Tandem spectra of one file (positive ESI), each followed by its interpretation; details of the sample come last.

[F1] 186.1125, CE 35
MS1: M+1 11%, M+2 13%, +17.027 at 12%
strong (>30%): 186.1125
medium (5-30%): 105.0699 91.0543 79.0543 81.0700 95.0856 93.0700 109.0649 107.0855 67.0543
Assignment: Composition C9H16NO3+; not identified further. Retention 2.4 min.
Assigned peaks: 67.0543 = C5H7+; 79.0543 = C6H7+; 81.0700 = C6H9+; 91.0543 = C7H7+; 93.0700 = C7H9+; 95.0856 = C7H11+; 105.0699 = C8H9+; 107.0855 = C8H11+; 109.0649 = C7H9O+; 186.1125 = C9H16NO3+ (precursor)

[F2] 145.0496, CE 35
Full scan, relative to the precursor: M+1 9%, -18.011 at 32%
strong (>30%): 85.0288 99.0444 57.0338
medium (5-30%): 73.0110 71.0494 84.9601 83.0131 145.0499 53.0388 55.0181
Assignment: Composition C6H9O4+; not identified further. Retention 2.5 min.
Assigned peaks: 53.0388 = C4H5+; 55.0181 = C3H3O+; 57.0338 = C3H5O+; 71.0494 = C4H7O+; 83.0131 = C4H3O2+; 85.0288 = C4H5O2+; 99.0444 = C5H7O2+; 145.0499 = C6H9O4+ (precursor)

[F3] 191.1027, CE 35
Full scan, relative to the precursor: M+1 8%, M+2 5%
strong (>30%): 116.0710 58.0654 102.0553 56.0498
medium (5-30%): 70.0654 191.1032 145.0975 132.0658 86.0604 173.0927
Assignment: Ion C7H15N2O4+, likely [M+H]+ of C7H14N2O4; structure open. Likely class: Carboxylic acids and derivatives. Retention 2.5 min.
Assigned peaks: 56.0498 = C3H6N+; 58.0654 = C3H8N+; 70.0654 = C4H8N+; 86.0604 = C4H8NO+; 102.0553 = C4H8NO2+; 116.0710 = C5H10NO2+; 132.0658 = C5H10NO3+; 145.0975 = C6H13N2O2+; 173.0927 = C7H13N2O3+; 191.1032 = C7H15N2O4+ (precursor)
Ranked candidates for C7H14N2O4 [M+H]+: 2-[2-[carboxymethyl(methyl)amino]ethylamino]acetic acid, CN(CCNCC(=O)O)CC(=O)O (in silico) 0.11; CC(NCCNCC(=O)O)C(=O)O (in silico) 0.06; none of these 0.83

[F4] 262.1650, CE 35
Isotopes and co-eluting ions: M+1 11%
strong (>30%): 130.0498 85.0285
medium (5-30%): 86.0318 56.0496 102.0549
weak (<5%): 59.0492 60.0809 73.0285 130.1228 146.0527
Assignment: [M+H]+ of CAR 5:0;O, C12H23NO5 (rule-based lipid annotation). Retention 2.6 min.
Assigned peaks: 56.0496 = C3H6N+; 59.0492 = C3H7O+; 85.0285 = C4H5O2+; 102.0549 = C4H8NO2+; 130.0498 = C5H8NO3+

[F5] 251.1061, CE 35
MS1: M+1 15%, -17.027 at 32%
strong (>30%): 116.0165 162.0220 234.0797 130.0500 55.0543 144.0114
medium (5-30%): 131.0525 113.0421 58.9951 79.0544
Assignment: Formula C9H18N2O4S ([M+H]+), rings plus double bonds: 2. No structure assigned. Retention 2.7 min.
Assigned peaks: 55.0543 = C4H7+; 58.9951 = C2H3S+; 79.0544 = C6H7+; 113.0421 = C6H9S+; 116.0165 = C4H6NOS+; 130.0500 = C5H8NO3+; 131.0525 = C6H11OS+; 162.0220 = C5H8NO3S+; 234.0797 = C9H16NO4S+

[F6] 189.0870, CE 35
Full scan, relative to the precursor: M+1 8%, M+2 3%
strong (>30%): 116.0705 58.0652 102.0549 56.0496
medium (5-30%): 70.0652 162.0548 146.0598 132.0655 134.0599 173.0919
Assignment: Composition C7H13N2O4+; not identified further. Likely class: Carboxylic acids and derivatives. Retention 2.8 min.
Assigned peaks: 56.0496 = C3H6N+; 58.0652 = C3H8N+; 70.0652 = C4H8N+; 102.0549 = C4H8NO2+; 116.0705 = C5H10NO2+; 132.0655 = C5H10NO3+

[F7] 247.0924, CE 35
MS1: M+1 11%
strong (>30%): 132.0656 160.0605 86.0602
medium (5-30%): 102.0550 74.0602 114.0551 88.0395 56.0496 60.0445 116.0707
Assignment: Composition C9H15N2O6+; not identified further. Likely class: Carboxylic acids and derivatives. Retention 2.8 min.
Assigned peaks: 56.0496 = C3H6N+; 60.0445 = C2H6NO+; 74.0602 = C3H8NO+; 86.0602 = C4H8NO+; 88.0395 = C3H6NO2+; 102.0550 = C4H8NO2+; 114.0551 = C5H8NO2+; 116.0707 = C5H10NO2+; 132.0656 = C5H10NO3+; 160.0605 = C6H10NO4+
Ranked candidates: O=C(O)CN(CO)CCN(CC(=O)O)CC(=O)O as [M+H-H2O]+ 0.17; C=[N+](CCN(CC(=O)O)CC(=O)O)CC(=O)O as [M]+ 0.06; none of these 0.77

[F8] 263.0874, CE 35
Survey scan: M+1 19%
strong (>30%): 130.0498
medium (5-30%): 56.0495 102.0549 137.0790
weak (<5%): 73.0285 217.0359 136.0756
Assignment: Ion C9H15N2O7+, likely [M+H]+ of C9H14N2O7; structure open. Likely class: Carboxylic acids and derivatives. Retention 2.8 min.
Assigned peaks: 56.0495 = C3H6N+; 102.0549 = C4H8NO2+; 130.0498 = C5H8NO3+
Ranked candidates for C9H14N2O7 [M+H]+: O=CN(CCN(CC(=O)O)CC(=O)O)CC(=O)O (in silico) 0.21; none of these 0.79

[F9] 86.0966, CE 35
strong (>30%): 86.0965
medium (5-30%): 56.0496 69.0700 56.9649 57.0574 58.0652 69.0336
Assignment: Composition C5H12N+; not identified further. Retention 2.8 min.
Assigned peaks: 56.0496 = C3H6N+; 58.0652 = C3H8N+; 69.0700 = C5H9+; 86.0965 = C5H12N+ (precursor)

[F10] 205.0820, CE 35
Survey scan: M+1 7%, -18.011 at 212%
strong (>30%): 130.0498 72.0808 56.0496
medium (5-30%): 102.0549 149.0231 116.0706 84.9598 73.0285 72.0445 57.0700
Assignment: Ion C7H13N2O5+, likely [M+H]+ of C7H12N2O5; structure open. Likely class: Carboxylic acids and derivatives. Retention 2.9 min.
Assigned peaks: 56.0496 = C3H6N+; 57.0700 = C4H9+; 72.0445 = C3H6NO+; 72.0808 = C4H10N+; 73.0285 = C3H5O2+; 102.0549 = C4H8NO2+; 116.0706 = C5H10NO2+; 130.0498 = C5H8NO3+
Ranked candidates for C7H12N2O5 [M+H]+: O=CN(CCNCC(=O)O)CC(=O)O (in silico) 0.18; glycyl-glutamate, NCC(=O)NC(CCC(=O)O)C(=O)O 0.04; none of these 0.78

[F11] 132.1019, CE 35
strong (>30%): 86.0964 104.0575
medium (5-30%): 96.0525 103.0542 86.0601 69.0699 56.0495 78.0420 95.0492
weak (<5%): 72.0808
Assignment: Ion C6H14NO2+, likely [M+H]+ of C6H13NO2; structure open. Likely class: Carboxylic acids and derivatives. Retention 3.1 min.
Assigned peaks: 56.0495 = C3H6N+; 69.0699 = C5H9+; 86.0601 = C4H8NO+; 86.0964 = C5H12N+
Ranked candidates for C6H13NO2 [M+H]+: Leucine, CC(C)CC(N)C(=O)O 0.44; Isoleucine, CCC(C)C(N)C(=O)O 0.09; none of these 0.47

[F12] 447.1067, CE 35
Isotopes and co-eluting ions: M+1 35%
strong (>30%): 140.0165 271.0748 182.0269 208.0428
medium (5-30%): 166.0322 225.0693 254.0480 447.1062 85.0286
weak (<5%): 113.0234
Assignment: Ion C17H23N2O10S+, likely [M+H]+ of C17H22N2O10S; structure open. Retention 3.1 min.
Assigned peaks: 85.0286 = C4H5O2+; 140.0165 = C6H6NOS+; 166.0322 = C8H8NOS+; 182.0269 = C8H8NO2S+; 208.0428 = C10H10NO2S+; 225.0693 = C10H13N2O2S+; 254.0480 = C11H12NO4S+; 271.0748 = C11H15N2O4S+; 447.1062 = C17H23N2O10S+ (precursor)
Ranked candidates for C17H22N2O10S [M+H]+: CC(=O)Nc1ccc(OC2OC(C(=O)O)C(O)C(O)C2O)c(SCC(N)C(=O)O)c1 (in silico) 0.09; CC(=O)Nc1ccc(O)c(SCC(N)C(=O)OC2OC(C(=O)O)C(O)C(O)C2O)c1 (in silico) 0.03; none of these 0.88

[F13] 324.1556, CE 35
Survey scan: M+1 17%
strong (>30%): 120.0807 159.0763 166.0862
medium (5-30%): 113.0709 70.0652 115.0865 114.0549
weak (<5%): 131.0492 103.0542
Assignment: Tentative composition C15H22N3O5+. Retention 3.1 min.
Assigned peaks: 70.0652 = C4H8N+; 113.0709 = C5H9N2O+; 114.0549 = C5H8NO2+; 115.0865 = C5H11N2O+; 120.0807 = C8H10N+; 159.0763 = C6H11N2O3+; 166.0862 = C9H12NO2+
Ranked candidates for C15H21N3O5 [M+H]+: Thr-Gly-Phe, CC(O)C(N)C(=O)NCC(=O)NC(Cc1ccccc1)C(=O)O 0.13; Gly-Thr-Phe, CC(O)C(NC(=O)CN)C(=O)NC(Cc1ccccc1)C(=O)O 0.11; Ser-Ala-Phe, CC(NC(=O)C(N)CO)C(=O)NC(Cc1ccccc1)C(=O)O 0.10; Ala-Ser-Phe, CC(N)C(=O)NC(CO)C(=O)NC(Cc1ccccc1)C(=O)O 0.09; Phe-Ser-Ala, CC(NC(=O)C(CO)NC(=O)C(N)Cc1ccccc1)C(=O)O 0.09; none of these 0.48

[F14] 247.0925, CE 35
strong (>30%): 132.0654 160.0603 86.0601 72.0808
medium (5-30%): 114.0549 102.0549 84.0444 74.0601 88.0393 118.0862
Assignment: Composition C9H15N2O6+; not identified further. Likely class: Carboxylic acids and derivatives. Retention 3.1 min.
Assigned peaks: 72.0808 = C4H10N+; 74.0601 = C3H8NO+; 84.0444 = C4H6NO+; 86.0601 = C4H8NO+; 88.0393 = C3H6NO2+; 102.0549 = C4H8NO2+; 114.0549 = C5H8NO2+; 118.0862 = C5H12NO2+; 132.0654 = C5H10NO3+; 160.0603 = C6H10NO4+
Ranked candidates: O=C(O)CN(CO)CCN(CC(=O)O)CC(=O)O as [M+H-H2O]+ 0.30; C=[N+](CCN(CC(=O)O)CC(=O)O)CC(=O)O as [M]+ 0.09; none of these 0.61

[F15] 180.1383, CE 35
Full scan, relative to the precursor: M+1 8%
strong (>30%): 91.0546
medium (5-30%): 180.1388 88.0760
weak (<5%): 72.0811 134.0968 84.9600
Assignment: Composition C11H18NO+; not identified further. Likely class: Benzene and substituted derivatives. Retention 3.2 min.
Assigned peaks: 72.0811 = C4H10N+; 88.0760 = C4H10NO+; 91.0546 = C7H7+; 180.1388 = C11H18NO+ (precursor)

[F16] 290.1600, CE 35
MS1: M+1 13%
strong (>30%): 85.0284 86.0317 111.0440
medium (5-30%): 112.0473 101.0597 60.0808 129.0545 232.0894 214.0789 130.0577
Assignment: acylcarnitine; CAR 6:1;O2; C13H23NO6; [M+H]+. Retention 3.3 min.
Assigned peaks: 60.0808 = C3H10N+; 85.0284 = C4H5O2+; 101.0597 = C5H9O2+; 111.0440 = C6H7O2+; 129.0545 = C6H9O3+

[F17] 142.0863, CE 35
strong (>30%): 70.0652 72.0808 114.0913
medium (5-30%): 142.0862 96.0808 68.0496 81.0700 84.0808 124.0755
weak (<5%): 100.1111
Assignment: Composition C7H12NO2+; not identified further. Retention 3.4 min.
Assigned peaks: 68.0496 = C4H6N+; 70.0652 = C4H8N+; 72.0808 = C4H10N+; 81.0700 = C6H9+; 84.0808 = C5H10N+; 96.0808 = C6H10N+; 114.0913 = C6H12NO+; 124.0755 = C7H10NO+; 142.0862 = C7H12NO2+ (precursor)

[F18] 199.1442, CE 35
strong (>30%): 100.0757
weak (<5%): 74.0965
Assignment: Composition C10H19N2O2+; not identified further. Retention 3.4 min.
Assigned peaks: 100.0757 = C5H10NO+

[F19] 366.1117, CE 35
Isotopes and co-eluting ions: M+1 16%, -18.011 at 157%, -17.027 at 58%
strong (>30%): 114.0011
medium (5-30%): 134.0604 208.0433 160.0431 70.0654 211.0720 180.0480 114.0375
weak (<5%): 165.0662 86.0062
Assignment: C16H19N3O5S, seen as [M+H]+. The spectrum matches Amoxicillin, CC1(C)SC2C(NC(=O)C(N)c3ccc(O)cc3)C(=O)N2C1C(=O)O (MSI level 2). Retention 3.5 min.
Assigned peaks: 70.0654 = C4H8N+; 86.0062 = C3H4NS+; 114.0011 = C4H4NOS+; 134.0604 = C8H8NO+; 160.0431 = C6H10NO2S+; 165.0662 = C8H9N2O2+; 180.0480 = C9H10NOS+; 208.0433 = C10H10NO2S+; 211.0720 = C9H11N2O4+

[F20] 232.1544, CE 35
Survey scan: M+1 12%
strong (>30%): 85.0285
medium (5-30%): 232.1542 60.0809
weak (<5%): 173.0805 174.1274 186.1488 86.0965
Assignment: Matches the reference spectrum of CAR 4:0: C11H22NO4, ion [M]+. Compound class: acylcarnitine. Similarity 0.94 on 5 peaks. Retention 3.5 min.
Assigned peaks: 60.0809 = C3H10N+; 85.0285 = C4H5O2+; 173.0805 = C8H13O4+; 232.1542 = C11H22NO4+ (precursor)

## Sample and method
MS platform: Thermo Orbitrap ID-X tribrid
Run type: pooled QC
Sample: chromatography: Reversed phase; Thermo Accucore C18 (100 2.1mm, 2.6um); material: Blood (plasma)
Dataset: Metabolomics of COVID patients
Accession: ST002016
